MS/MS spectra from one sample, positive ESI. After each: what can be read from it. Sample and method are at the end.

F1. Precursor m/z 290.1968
101.0600 = 8.2 = C5H9O2+ (C9H19NO3 lost)
109.0652 = 6.7 = C7H9O+ (C7H19NO4 lost)
111.0444 = 17.0 = C6H7O2+ (C8H21NO3 lost)
113.0600 = 6.6 = C6H9O2+ (C8H19NO3 lost)
121.1014 = 9.0 = C9H13+ (C5H15NO5 lost)
127.0756 = 9.3 = C7H11O2+ (C7H17NO3 lost)
149.1326 = 10.0 = C11H17+ (C3H11NO5 lost)
153.1274 = 25.8 = C10H17O+ (C4H11NO4 lost)
163.1118 = 9.4 = C11H15O+ (C3H13NO4 lost)
169.0859 = 25.4
177.1273 = 28.4 = C12H17O+ (C2H11NO4 lost)
183.1015 = 23.9
195.1378 = 49.9 = C12H19O2+ (C2H9NO3 lost)
205.1224 = 37.8 = C13H17O2+ (CH11NO3 lost)
213.1473 = 6.9
223.1330 = 40.7 = C13H19O3+ (CH9NO2 lost)
227.1277 = 11.8 = C12H19O4+ (C2H9NO lost)
227.1637 = 8.4 = C13H23O3+ (CH5NO2 lost)
230.1166 = 6.6
241.1436 = 100.0 = C13H21O4+ (CH7NO lost)
255.1594 = 28.8 = C14H23O4+ (H2O + NH3 lost)
258.1131 = 6.7
Assignment: Ion C14H28NO5+, likely [M+NH4]+ of C14H24O5; structure open. Observed at 417 s.

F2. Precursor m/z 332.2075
111.0443 = 4.7 = C6H7O2+
115.0391 = 8.2 = C5H7O3+
129.0547 = 4.9 = C6H9O3+
133.1010 = 3.7
137.0597 = 3.7
137.0960 = 7.1 = C9H13O+ (C7H17NO5 lost)
149.0598 = 3.6
151.1118 = 10.3 = C10H15O+ (C6H15NO5 lost)
159.1167 = 8.6 = C12H15+ (C4H15NO6 lost)
169.1012 = 5.9 = C13H13+ (C3H17NO6 lost)
169.1223 = 5.1 = C10H17O2+ (C6H13NO4 lost)
187.1116 = 18.0 = C13H15O+ (C3H15NO5 lost)
205.1223 = 41.9 = C13H17O2+ (C3H13NO4 lost)
215.1068 = 15.3 = C14H15O2+ (C2H15NO4 lost)
223.1329 = 6.8 = C13H19O3+ (C3H11NO3 lost)
233.1174 = 100.0 = C14H17O3+ (C2H13NO3 lost)
237.1483 = 4.8 = C14H21O3+ (C2H9NO3 lost)
247.1328 = 3.5
251.1278 = 43.3 = C14H19O4+ (C2H11NO2 lost)
265.1434 = 54.6 = C15H21O4+ (CH9NO2 lost)
283.1540 = 8.4 = C15H23O5+ (CH7NO lost)
297.1706 = 6.6 = C16H25O5+ (H2O + NH3 lost)
Assignment: Ion formula C16H30NO6+; adduct and structure open. Observed at 419 s.

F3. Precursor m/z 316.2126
95.0494 = 100.0 = C6H7O+
95.0858 = 15.9 = C7H11+
97.0650 = 15.9 = C6H9O+
109.0650 = 6.6 = C7H9O+
111.0443 = 9.0 = C6H7O2+
113.0963 = 17.3 = C7H13O+
149.0960 = 6.7 = C10H13O+ (C6H17NO4 lost)
151.0754 = 11.0 = C9H11O2+ (C7H19NO3 lost)
155.1066 = 75.9 = C9H15O2+ (C7H15NO3 lost)
189.1272 = 37.7 = C13H17O+ (C3H13NO4 lost)
191.1064 = 19.6
203.1431 = 12.5 = C14H19O+ (C2H11NO4 lost)
207.1378 = 15.3 = C13H19O2+ (C3H11NO3 lost)
221.1534 = 11.9 = C14H21O2+ (C2H9NO3 lost)
223.1329 = 11.4 = C13H19O3+ (C3H11NO2 lost)
231.1382 = 73.9 = C15H19O2+ (CH11NO3 lost)
249.1486 = 94.7 = C15H21O3+ (CH9NO2 lost)
263.1640 = 16.0 = C16H23O3+ (2 H2O + NH3 lost)
267.1230 = 7.0
267.1589 = 17.1 = C15H23O4+ (CH7NO lost)
281.1748 = 45.1 = C16H25O4+ (H2O + NH3 lost)
299.1852 = 9.2 = C16H27O5+ (NH3 lost)
Assignment: Ion formula C16H30NO5+; adduct and structure open. Observed at 419 s.

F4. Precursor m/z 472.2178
83.0493 = 37.2 = C5H7O+
109.0651 = 42.7 = C7H9O+
123.0806 = 37.1
243.1023 = 38.2 = C15H15O3+
257.1175 = 46.2 = C16H17O3+
285.1121 = 43.8
303.1230 = 57.2
313.1064 = 40.0
317.1384 = 55.5
331.1175 = 49.4
331.1551 = 42.1 = C19H23O5+ (C3H11NO5 lost)
345.1334 = 82.3 = C19H21O6+ (C3H13NO4 lost)
359.1485 = 45.2 = C20H23O6+ (C2H11NO4 lost)
363.1437 = 55.9 = C19H23O7+ (C3H11NO3 lost)
373.1271 = 46.8 = C20H21O7+ (C2H13NO3 lost)
377.1587 = 67.5 = C20H25O7+ (C2H9NO3 lost)
391.1349 = 52.0
395.1722 = 55.2 = C20H27O8+ (C2H7NO2 lost)
405.1509 = 75.4
423.1643 = 100.0 = C21H27O9+ (CH7NO lost)
437.1726 = 48.9
455.1901 = 43.2 = C22H31O10+ (NH3 lost)
Assignment: Ion C22H34NO10+, likely [M+NH4]+ of C22H30O10; structure open. Observed at 419 s.

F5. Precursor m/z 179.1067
67.0543 = 8.5 = C5H7+ (C6H8O2 lost)
79.0543 = 4.9 = C6H7+ (C5H8O2 lost)
81.0700 = 4.9 = C6H9+ (C5H6O2 lost)
83.0492 = 3.4
91.0544 = 28.2 = C7H7+ (C4H8O2 lost)
93.0702 = 5.9 = C7H9+ (C4H6O2 lost)
95.0494 = 12.9 = C6H7O+ (C5H8O lost)
105.0701 = 17.4 = C8H9+ (C3H6O2 lost)
107.0857 = 4.6 = C8H11+ (C3H4O2 lost)
109.0651 = 4.4 = C7H9O+ (C4H6O lost)
113.0600 = 5.1 = C6H9O2+ (C5H6 lost)
117.0700 = 10.1 = C9H9+ (C2H6O2 lost)
119.0857 = 21.5 = C9H11+ (C2H4O2 lost)
123.1168 = 2.9
131.0855 = 3.0
133.1011 = 100.0 = C10H13+ (CH2O2 lost)
135.0803 = 5.2 = C9H11O+ (C2H4O lost)
137.0960 = 6.5 = C9H13O+ (C2H2O lost)
143.0856 = 23.2 = C11H11+ (2 H2O lost)
151.1118 = 25.5 = C10H15O+ (CO lost)
161.0961 = 93.8 = C11H13O+ (H2O lost)
179.1065 = 95.7 = C11H15O2+ (precursor)
Assignment: Ion formula C11H15O2+; adduct and structure open. Possibly formed in the source. Observed at 421 s.

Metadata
Listed for the study as a whole: environmental samples, Synechococcus
Acquired on: Q Exactive
Sample metadata: material: marine DOM extract with 5 ug/mL algae extract added; method: positive mode, Q Exactive, MS2 DDA
Dataset: DOM LCMS Interlab Ring Trial - Lab 2
